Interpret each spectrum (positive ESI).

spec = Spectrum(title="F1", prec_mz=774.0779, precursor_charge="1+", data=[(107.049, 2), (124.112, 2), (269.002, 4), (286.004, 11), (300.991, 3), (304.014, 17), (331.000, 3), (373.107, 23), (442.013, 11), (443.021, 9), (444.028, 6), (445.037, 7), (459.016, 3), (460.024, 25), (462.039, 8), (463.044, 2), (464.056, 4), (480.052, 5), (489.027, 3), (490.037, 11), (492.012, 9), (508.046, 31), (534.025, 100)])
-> Unknown. Retention 3.4 min.

spec = Spectrum(title="F2", prec_mz=352.2477, precursor_charge="1+", data=[(57.070, 11, "C4H9+"), (74.097, 100, "C4H12N+"), (224.888, 6), (224.910, 4), (286.003, 10), (304.013, 21)])
-> Composition C20H34NO4+; not identified further. Confidence 0.91. Retention 3.4 min.

spec = Spectrum(title="F3", prec_mz=195.0803, precursor_charge="1+", data=[(127.133, 1), (152.062, 6, "C12H8+•"), (153.070, 11, "C12H9+ (loss of C2H2O)"), (165.070, 9, "C13H9+ (loss of CH2O)"), (166.077, 3), (167.061, 2), (167.085, 49, "C13H11+ (loss of CO)"), (177.070, 15, "C14H9+ (loss of H2O)"), (180.093, 3), (195.080, 100, "C14H11O+ (precursor)")])
-> Composition C14H11O+; not identified further. Possibly formed in the source. Confidence 1.00. Retention 3.3 min.

spec = Spectrum(title="F4", prec_mz=404.1082, precursor_charge="1+", data=[(70.029, 3), (100.040, 12, "C4H6NO2+"), (125.071, 6, "C6H9N2O+"), (142.050, 2), (146.045, 9, "C5H8NO4+"), (178.050, 17, "C9H8NO3+"), (186.054, 2), (187.071, 3), (188.034, 100, "C10H6NO3+"), (201.066, 16, "C11H9N2O2+"), (206.045, 6, "C10H8NO4+ (loss of C8H10N2O4)"), (229.061, 29, "C12H9N2O3+ (loss of C6H9NO5)"), (231.076, 10, "C12H11N2O3+ (loss of C6H7NO5)"), (241.060, 4, "C13H9N2O3+ (loss of C5H9NO5)"), (259.071, 40, "C13H11N2O4+ (loss of C5H7NO4)"), (305.076, 3), (356.087, 7, "C17H14N3O6+ (loss of CH4O2)"), (357.072, 3), (358.103, 5, "C17H16N3O6+ (loss of CH2O2)"), (374.098, 7), (404.108, 29, "C18H18N3O8+ (precursor)")])
-> Precursor ion composition C18H18N3O8+; no structure assigned. Retention 3.6 min.

spec = Spectrum(title="F5", prec_mz=219.1014, precursor_charge="1+", data=[(85.029, 3), (91.055, 29, "C7H7+ (loss of C6H8O3)"), (103.054, 3), (105.070, 5, "C8H9+ (loss of C5H6O3)"), (117.070, 20, "C9H9+ (loss of C4H6O3)"), (129.070, 10, "C10H9+ (loss of C3H6O3)"), (130.078, 2), (131.049, 15, "C9H7O+ (loss of C4H8O2)"), (131.085, 7, "C10H11+ (loss of C3H4O3)"), (135.044, 37, "C8H7O2+ (loss of C5H8O)"), (141.070, 9, "C11H9+ (loss of C2H6O3)"), (143.085, 5, "C11H11+ (loss of C2H4O3)"), (145.066, 3), (145.101, 100, "C11H13+ (loss of C2H2O3)"), (149.060, 2), (153.070, 3), (155.085, 59, "C12H11+ (loss of CH2O2 + H2O)"), (157.065, 3), (165.070, 20, "C13H9+ (loss of 3 H2O)"), (173.096, 17, "C12H13O+ (loss of CH2O2)"), (183.080, 13, "C13H11O+ (loss of 2 H2O)"), (201.091, 2), (219.101, 3, "C13H15O3+ (precursor)")])
-> Composition C13H15O3+; not identified further. Confidence 1.00. Retention 3.6 min.

spec = Spectrum(title="F6", prec_mz=253.0854, precursor_charge="1+", data=[(153.070, 3), (155.049, 5, "C11H7O+ (loss of C5H6O2)"), (155.085, 30, "C12H11+ (loss of C4H2O3)"), (165.070, 6, "C13H9+ (loss of C3H4O3)"), (183.080, 100, "C13H11O+ (loss of C3H2O2)"), (201.091, 14), (253.085, 5, "C16H13O3+ (precursor)")])
-> Composition C16H13O3+; not identified further. Confidence 0.99. Retention 3.5 min.

spec = Spectrum(title="F7", prec_mz=189.1271, precursor_charge="1+", data=[(69.070, 3), (105.070, 100, "C8H9+ (loss of C5H8O)"), (113.964, 3), (129.070, 4, "C10H9+ (loss of C3H8O)"), (131.974, 3), (143.085, 14, "C11H11+ (loss of C2H6O)"), (168.055, 5), (171.117, 19, "C13H15+ (loss of H2O)"), (179.052, 5), (189.128, 2, "C13H17O+ (precursor)")])
-> Composition C13H17O+; not identified further. Confidence 1.00. Retention 3.5 min.

spec = Spectrum(title="F8", prec_mz=195.1166, precursor_charge="1+", data=[(67.055, 2, "C5H7+ (loss of C10H8)"), (115.054, 2, "C9H7+ (loss of C6H8)"), (117.070, 5, "C9H9+ (loss of C6H6)"), (129.069, 1), (141.070, 7, "C11H9+ (loss of C4H6)"), (153.070, 24, "C12H9+ (loss of C3H6)"), (154.077, 1), (155.086, 1), (158.084, 3), (165.070, 24, "C13H9+ (loss of C2H6)"), (166.077, 14, "C13H10+•"), (167.085, 35, "C13H11+ (loss of C2H4)"), (178.077, 1), (179.086, 3, "C14H11+ (loss of CH4)"), (180.093, 35, "C14H12+•"), (193.101, 5), (195.117, 100, "C15H15+ (precursor)")])
-> Composition C15H15+; not identified further. Confidence 1.00. Retention 3.6 min.

spec = Spectrum(title="F9", prec_mz=217.1220, precursor_charge="1+", data=[(55.055, 8, "C4H7+ (loss of C10H10O2)"), (67.055, 5, "C5H7+ (loss of C9H10O2)"), (71.050, 11, "C4H7O+ (loss of C10H10O)"), (79.054, 3), (83.050, 8, "C5H7O+ (loss of C9H10O)"), (91.055, 9, "C7H7+ (loss of C7H10O2)"), (105.070, 70, "C8H9+ (loss of C6H8O2)"), (115.054, 5, "C9H7+ (loss of C5H10O2)"), (117.070, 33, "C9H9+ (loss of C5H8O2)"), (128.062, 4), (129.070, 69, "C10H9+ (loss of C4H8O2)"), (131.049, 5, "C9H7O+ (loss of C5H10O)"), (131.085, 5, "C10H11+ (loss of C4H6O2)"), (133.065, 41, "C9H9O+ (loss of C5H8O)"), (141.070, 7, "C11H9+ (loss of C3H8O2)"), (143.085, 33, "C11H11+ (loss of C3H6O2)"), (145.101, 3), (153.069, 5, "C12H9+ (loss of C2H8O2)"), (155.085, 10, "C12H11+ (loss of C2H6O2)"), (156.093, 2), (157.065, 9, "C11H9O+ (loss of C3H8O)"), (157.101, 12, "C12H13+ (loss of C2H4O2)"), (165.070, 4, "C13H9+ (loss of CH8O2)"), (166.078, 21, "C13H10+•"), (169.100, 6, "C13H13+ (loss of CH4O2)"), (171.081, 6, "C12H11O+ (loss of C2H6O)"), (171.117, 73, "C13H15+ (loss of CH2O2)"), (179.086, 2), (181.101, 100, "C14H13+ (loss of 2 H2O)"), (199.111, 12, "C14H15O+ (loss of H2O)"), (217.122, 16, "C14H17O2+ (precursor)")])
-> Composition C14H17O2+; not identified further. Confidence 1.00. Retention 3.5 min.

spec = Spectrum(title="F10", prec_mz=747.3707, precursor_charge="1+", data=[(70.066, 100, "C4H8N+"), (86.097, 27, "C5H12N+"), (116.071, 10, "C5H10NO2+"), (136.076, 9, "C8H10NO+"), (231.113, 3), (233.128, 56, "C13H17N2O2+"), (261.123, 17, "C14H17N2O3+"), (279.134, 4), (372.192, 3), (376.188, 3)])
-> Composition C39H51N6O9+; not identified further. Class: Polypeptides. Confidence 0.98. Retention 3.3 min.

spec = Spectrum(title="F11", prec_mz=167.0601, precursor_charge="1+", data=[(55.935, 3), (90.948, 1), (92.050, 4), (93.070, 2), (97.029, 5), (128.951, 1), (139.085, 1), (139.123, 5), (140.049, 22, "C10H6N+ (loss of HCN)"), (152.062, 2), (165.071, 2), (167.060, 100, "C11H7N2+ (precursor)")])
-> Composition C11H7N2+; not identified further. Possibly formed in the source. Confidence 0.96. Retention 3.4 min.

spec = Spectrum(title="F12", prec_mz=183.0803, precursor_charge="1+", data=[(55.018, 3), (55.055, 4), (67.055, 6, "C5H7+ (loss of C8H4O)"), (68.998, 4), (71.086, 2), (72.938, 3), (79.083, 2), (81.070, 4), (87.008, 5), (91.055, 3), (95.050, 3), (95.086, 5), (99.081, 5), (105.034, 4), (113.024, 3), (113.964, 9), (115.054, 4), (119.086, 3), (126.031, 4), (127.039, 3), (129.070, 2), (131.974, 5), (141.070, 16, "C11H9+ (loss of C2H2O)"), (153.070, 16, "C12H9+ (loss of CH2O)"), (154.077, 6), (155.085, 100, "C12H11+ (loss of CO)"), (155.107, 5), (159.969, 3), (165.070, 46, "C13H9+ (loss of H2O)"), (168.057, 6), (183.081, 99, "C13H11O+ (precursor)")])
-> Composition C13H11O+; not identified further. Confidence 1.00. Retention 3.6 min.

spec = Spectrum(title="F13", prec_mz=477.2630, precursor_charge="1+", data=[(67.055, 3), (71.050, 30, "C4H7O+"), (105.070, 33, "C8H9+"), (113.060, 36, "C6H9O2+"), (117.070, 6, "C9H9+"), (119.086, 100, "C9H11+"), (129.070, 6, "C10H9+"), (131.085, 5, "C10H11+"), (141.070, 8, "C11H9+"), (143.085, 10, "C11H11+"), (145.101, 7, "C11H13+"), (155.085, 8, "C12H11+"), (157.101, 22, "C12H13+"), (159.117, 10, "C12H15+"), (169.101, 10, "C13H13+"), (173.132, 5, "C13H17+"), (183.081, 3), (183.116, 27, "C14H15+"), (187.111, 4, "C13H15O+"), (201.127, 37, "C14H17O+"), (223.112, 4), (285.148, 4), (357.182, 4), (441.241, 8), (459.252, 3)])
-> Best ion formula, uncertain: C30H37O5+. Confidence 0.83. Retention 3.5 min.

spec = Spectrum(title="F14", prec_mz=171.1167, precursor_charge="1+", data=[(55.055, 5, "C4H7+ (loss of C9H8)"), (72.045, 15), (79.055, 1), (83.086, 5, "C6H11+ (loss of C7H4)"), (89.071, 18), (91.055, 4, "C7H7+ (loss of C6H8)"), (105.070, 7, "C8H9+ (loss of C5H6)"), (115.054, 2), (117.070, 5, "C9H9+ (loss of C4H6)"), (128.062, 4), (129.070, 49, "C10H9+ (loss of C3H6)"), (130.078, 4), (142.078, 3), (143.085, 63, "C11H11+ (loss of C2H4)"), (156.093, 5), (171.116, 100, "C13H15+ (precursor)")])
-> Composition C13H15+; not identified further. Confidence 0.99. Retention 3.5 min.

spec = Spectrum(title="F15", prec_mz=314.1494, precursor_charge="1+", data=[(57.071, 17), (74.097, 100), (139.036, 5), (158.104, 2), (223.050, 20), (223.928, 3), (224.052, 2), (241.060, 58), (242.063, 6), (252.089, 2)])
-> Unassigned. Retention 3.4 min.

spec = Spectrum(title="F16", prec_mz=311.1020, precursor_charge="1+", data=[(205.076, 11, "C14H9N2+ (loss of C3H6O4)"), (233.071, 3), (235.049, 3), (261.065, 78, "C16H9N2O2+ (loss of CH6O2)"), (278.068, 2), (279.076, 52, "C16H11N2O3+ (loss of CH4O)"), (293.092, 100, "C17H13N2O3+ (loss of H2O)"), (293.130, 2), (311.102, 100, "C17H15N2O4+ (precursor)")])
-> Likely formula C17H14N2O4 ([M+H]+, ion C17H15N2O4+). Confidence 0.98. Retention 3.5 min.
Possible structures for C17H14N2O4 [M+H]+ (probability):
COC(=O)C(C)c1cccc2nc3c(C(=O)O)cccc3nc12 (in silico): 0.14
COc1cc(C=Cc2nc3c(C(=O)O)cccc3[nH]2)ccc1O: 0.10
none of these: 0.76

spec = Spectrum(title="F17", prec_mz=255.0762, precursor_charge="1+", data=[(55.018, 1), (85.029, 1), (129.070, 3, "C10H9+ (loss of C4H2N2O3)"), (141.069, 1), (143.086, 4, "C11H11+ (loss of C3N2O3)"), (152.062, 2), (153.070, 11, "C12H9+ (loss of C2H2N2O3)"), (154.065, 2, "C11H8N+ (loss of C3H3NO3)"), (165.070, 3, "C13H9+ (loss of CH2N2O3)"), (166.077, 3), (167.052, 1), (167.085, 38, "C13H11+ (loss of CN2O3)"), (169.100, 1), (171.080, 5, "C12H11O+ (loss of C2N2O2)"), (177.070, 1), (180.068, 2), (181.076, 3, "C12H9N2+ (loss of C2H2O3)"), (181.101, 6), (185.096, 9), (191.086, 9), (194.072, 4), (195.080, 31), (197.060, 6, "C13H9O2+ (loss of CH2N2O)"), (208.064, 1), (209.071, 10, "C13H9N2O+ (loss of CH2O2)"), (209.096, 14), (212.058, 3), (213.068, 1), (213.091, 12), (219.081, 3), (225.911, 1), (227.107, 1), (237.065, 33, "C14H9N2O2+ (loss of H2O)"), (237.091, 9), (241.060, 2), (255.076, 100, "C14H11N2O3+ (precursor)")])
-> Likely formula C14H10N2O3 ([M+H]+, ion C14H11N2O3+). Confidence 0.97. Retention 3.3 min.
Possible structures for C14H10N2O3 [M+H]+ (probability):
6-methoxyphenazine-1-carboxylic acid, COc1cccc2nc3c(C(=O)O)cccc3nc12: 0.14
6-(hydroxymethyl)phenazine-1-carboxylic acid, O=C(O)c1cccc2nc3c(CO)cccc3nc12: 0.03
none of these: 0.83

spec = Spectrum(title="F18", prec_mz=185.0959, precursor_charge="1+", data=[(115.054, 17, "C9H7+ (loss of C4H6O)"), (128.062, 7), (129.070, 100, "C10H9+ (loss of C3H4O)"), (141.070, 14, "C11H9+ (loss of C2H4O)"), (142.077, 4), (143.049, 8, "C10H7O+ (loss of C3H6)"), (157.065, 4), (157.101, 11, "C12H13+ (loss of CO)"), (161.059, 26), (167.085, 19, "C13H11+ (loss of H2O)"), (185.096, 38, "C13H13O+ (precursor)")])
-> Composition C13H13O+; not identified further. Confidence 1.00. Retention 3.3 min.

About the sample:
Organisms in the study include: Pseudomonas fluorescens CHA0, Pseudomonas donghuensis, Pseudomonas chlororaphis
MS platform: Q Exactive HF
Preparation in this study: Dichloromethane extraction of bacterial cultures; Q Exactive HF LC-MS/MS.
Extract: dichloromethane
Study: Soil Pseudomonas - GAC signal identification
